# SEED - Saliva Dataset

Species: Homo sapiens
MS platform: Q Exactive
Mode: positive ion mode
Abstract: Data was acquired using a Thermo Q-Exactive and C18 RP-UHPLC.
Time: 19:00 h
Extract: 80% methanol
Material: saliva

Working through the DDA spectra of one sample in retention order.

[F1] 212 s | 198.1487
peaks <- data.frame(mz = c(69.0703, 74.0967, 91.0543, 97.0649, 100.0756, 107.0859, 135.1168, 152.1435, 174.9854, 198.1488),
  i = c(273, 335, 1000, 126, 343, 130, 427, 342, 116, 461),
  ion = c("C5H9+", "C4H12N+", "C7H7+", "C6H9O+", "C5H10NO+", "C8H11+", "C10H15+", "C10H18N+", NA, "C11H20NO2+ precursor"))
Interpretation: Ion formula C11H20NO2+; adduct and structure open.

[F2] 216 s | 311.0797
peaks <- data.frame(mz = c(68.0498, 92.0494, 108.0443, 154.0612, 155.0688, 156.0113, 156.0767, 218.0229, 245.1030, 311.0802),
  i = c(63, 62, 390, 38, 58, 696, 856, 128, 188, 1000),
  ion = c(NA, "C6H6N+", "C6H6NO+", "C6H8N3O2+", NA, "C6H6NO2S+", "C6H10N3O2+", "C6H8N3O4S+", "C12H13N4O2+", "C12H15N4O4S+ precursor"))
Interpretation: Putatively Sulfadimethoxine (C12H14N4O4S, [M+H]+): COc1cc(NS(=O)(=O)c2ccc(N)cc2)nc(OC)n1 Ambiguous: Sulfadoxine (COc1ncnc(NS(=O)(=O)c2ccc(N)cc2)c1OC) fits too.

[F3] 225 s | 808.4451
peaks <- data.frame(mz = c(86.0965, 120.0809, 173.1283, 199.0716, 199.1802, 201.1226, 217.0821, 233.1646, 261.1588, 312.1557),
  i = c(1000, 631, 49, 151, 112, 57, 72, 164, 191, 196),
  ion = c("C5H12N+", "C8H10N+", "C8H17N2O2+", "C8H11N2O4+", "C11H23N2O+", "C9H17N2O3+", "C8H13N2O5+", "C14H21N2O+", "C13H19N5O+•", "C14H22N3O5+"))
Interpretation: Ion C38H62N7O12+, likely [M+H]+ of C38H61N7O12; structure open. Class: Polypeptides.

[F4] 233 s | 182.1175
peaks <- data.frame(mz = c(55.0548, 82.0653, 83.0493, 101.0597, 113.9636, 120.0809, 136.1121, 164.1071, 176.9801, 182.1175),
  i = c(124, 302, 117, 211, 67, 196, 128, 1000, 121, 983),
  ion = c("C4H7+", "C5H8N+", "C5H7O+", "C5H9O2+", NA, "C8H10N+", "C9H14N+", "C10H14NO+", NA, "C10H16NO2+ precursor"))
Interpretation: Ion C10H16NO2+, likely [M+H]+ of C10H15NO2; structure open.
Ranked candidates for C10H15NO2 [M+H]+: Cc1cccn1CCCCC(=O)O (in silico), p=0.06; 5-(3-methyl-1H-pyrrol-2-yl)pentanoic acid, Cc1cc[nH]c1CCCCC(=O)O, p=0.05; 5-(3-methylpyrrol-1-yl)pentanoic acid, Cc1ccn(CCCCC(=O)O)c1, p=0.05; something else, p=0.84

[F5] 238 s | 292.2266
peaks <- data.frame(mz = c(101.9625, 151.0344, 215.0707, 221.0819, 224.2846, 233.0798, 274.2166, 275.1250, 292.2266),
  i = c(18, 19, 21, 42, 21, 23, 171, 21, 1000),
  ion = c(NA, NA, NA, NA, NA, NA, "C18H28NO+", NA, "C18H30NO2+ precursor"))
Interpretation: Ion formula C18H30NO2+; adduct and structure open.
Ranked candidates for C18H29NO2 [M+H]+: Exaprolol, CC(C)NCC(O)COc1ccccc1C1CCCCC1, p=0.16; CNCCC1(C)C2CC3=C(C)C(=O)CC31C(C)C(CO)C2, p=0.05; CC12CCC3C(CCN4CC(O)CCC34C)C1CCC2=O, p=0.05; CC12CCC3C(CCC4CC(=O)NCC43C)C1CCC2O, p=0.04; something else, p=0.70

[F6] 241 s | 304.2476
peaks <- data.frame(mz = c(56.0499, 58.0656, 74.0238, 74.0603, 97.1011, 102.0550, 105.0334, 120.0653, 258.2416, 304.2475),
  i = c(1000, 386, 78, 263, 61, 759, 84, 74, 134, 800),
  ion = c("C3H6N+", "C3H8N+", "C2H4NO2+", "C3H8NO+", "C7H13+", "C4H8NO2+", "C7H5O+", "C4H10NO3+", NA, "C16H34NO4+ precursor"))
Interpretation: Ion C16H34NO4+, likely [M+H]+ of C16H33NO4; structure open.

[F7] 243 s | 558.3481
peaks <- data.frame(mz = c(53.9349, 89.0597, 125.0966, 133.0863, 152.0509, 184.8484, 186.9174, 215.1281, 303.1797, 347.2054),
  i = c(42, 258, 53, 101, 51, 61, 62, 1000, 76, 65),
  ion = c(NA, "C4H9O2+", "C8H13O+", "C6H13O3+", NA, NA, NA, "C11H19O4+", "C15H27O6+", NA))
Interpretation: Ion C25H52NO12+, likely [M+NH4]+ of C25H48O12; structure open.
Ranked candidates for C25H48O12 [M+NH4]+: O=C(O)CCCCCCCC(=O)OCCOCCOCCOCCOCCOCCOCCOCCO (in silico), p=0.13; O=C(CCCCCCCC(=O)OCCOCCOCCOCCO)OCCOCCOCCOCCO (in silico), p=0.09; something else, p=0.78

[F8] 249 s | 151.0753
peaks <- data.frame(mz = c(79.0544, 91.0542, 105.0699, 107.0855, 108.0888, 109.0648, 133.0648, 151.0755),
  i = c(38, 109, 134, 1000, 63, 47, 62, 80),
  ion = c(NA, "C7H7+", "C8H9+", "C8H11+", NA, "C7H9O+", "C9H9O+", "C9H11O2+ precursor"))
Interpretation: Ion C9H11O2+, likely [M+H]+ of C9H10O2; structure open. Class: Benzene and substituted derivatives.
Ranked candidates for C9H10O2 [M+H]+: 3,4-Dimethylbenzoic acid, Cc1ccc(C(=O)O)cc1C, p=0.23; Hydrocinnamic acid, O=C(O)CCc1ccccc1, p=0.09; 3,5-dimethylbenzoic acid, Cc1cc(C)cc(C(=O)O)c1, p=0.08; 2,3-dimethylbenzoic acid, Cc1cccc(C(=O)O)c1C, p=0.07; 2,4-dimethylbenzoic acid, Cc1ccc(C(=O)O)c(C)c1, p=0.05; something else, p=0.48
